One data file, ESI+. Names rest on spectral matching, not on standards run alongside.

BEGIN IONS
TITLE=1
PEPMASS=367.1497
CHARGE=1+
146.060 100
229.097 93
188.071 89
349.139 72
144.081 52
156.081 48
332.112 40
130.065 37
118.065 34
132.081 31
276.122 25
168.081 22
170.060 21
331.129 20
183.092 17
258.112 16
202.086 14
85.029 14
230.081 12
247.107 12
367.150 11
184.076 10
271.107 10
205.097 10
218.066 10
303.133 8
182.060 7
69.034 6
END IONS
Tentative: 1-beta-D-Glucopyranosyl-L-tryptophan (C17H22N2O7, [M+H]+), NC(Cc1cn(C2OC(CO)C(O)C(O)C2O)c2ccccc12)C(=O)O, or a close isomer. Compound class: Nucleoside and nucleotide analogues. Eluted at 1.2 min.
Fragment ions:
  85.029 C4H5O2+
  118.065 C8H8N+
  130.065 C9H8N+
  132.081 C9H10N+
  144.081 C10H10N+
  146.060 C9H8NO+
  156.081 C11H10N+
  168.081 C12H10N+ (C5H13NO7 lost)
  170.060 C11H8NO+ (C6H15NO6 lost)
  182.060 C12H8NO+ (C5H15NO6 lost)
  183.092 C12H11N2+ (C5H12O7 lost)
  184.076 C12H10NO+ (C5H13NO6 lost)
  188.071 C11H10NO2+ (C6H13NO5 lost)
  202.086 C12H12NO2+ (C5H11NO5 lost)
  218.066 C8H12NO6+ (C9H11NO lost)
  229.097 C13H13N2O2+ (C4H10O5 lost)
  230.081 C13H12NO3+ (C4H11NO4 lost)
  258.112 C15H16NO3+ (C2H7NO4 lost)
  332.112 C17H18NO6+ (H2O + NH3 lost)
  367.150 precursor

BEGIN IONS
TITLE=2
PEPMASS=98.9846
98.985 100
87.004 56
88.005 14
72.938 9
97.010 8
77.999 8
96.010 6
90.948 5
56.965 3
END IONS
No annotation. Eluted at 1.2 min.

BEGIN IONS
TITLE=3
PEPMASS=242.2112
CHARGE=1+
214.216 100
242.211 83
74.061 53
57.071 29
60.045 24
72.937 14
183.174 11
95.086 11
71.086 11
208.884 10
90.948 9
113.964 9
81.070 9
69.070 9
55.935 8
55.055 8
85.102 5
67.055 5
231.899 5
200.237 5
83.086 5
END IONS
Composition C14H28NO2+; not identified further. Estimated probability 0.97. Eluted at 1.2 min.
Fragment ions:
  55.055 C4H7+ (C10H21NO2 lost)
  57.071 C4H9+ (C10H19NO2 lost)
  60.045 C2H6NO+ (C12H22O lost)
  67.055 C5H7+ (C9H21NO2 lost)
  69.070 C5H9+ (C9H19NO2 lost)
  71.086 C5H11+ (C9H17NO2 lost)
  74.061 C3H8NO+ (C11H20O lost)
  81.070 C6H9+ (C8H19NO2 lost)
  83.086 C6H11+ (C8H17NO2 lost)
  85.102 C6H13+ (C8H15NO2 lost)
  95.086 C7H11+ (C7H17NO2 lost)
  214.216 C13H28NO+ (CO lost)
  242.211 precursor

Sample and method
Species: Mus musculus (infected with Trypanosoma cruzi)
Instrument: Q Exactive
Treatment: benznidazole
Latitude and longitude as deposited: 35.19 N, 97.44 W
Extract: methanol (100%)
Health: acute Chagas disease
Material: blood plasma
Method: polar C18, positive mode, Q Exactive
Study: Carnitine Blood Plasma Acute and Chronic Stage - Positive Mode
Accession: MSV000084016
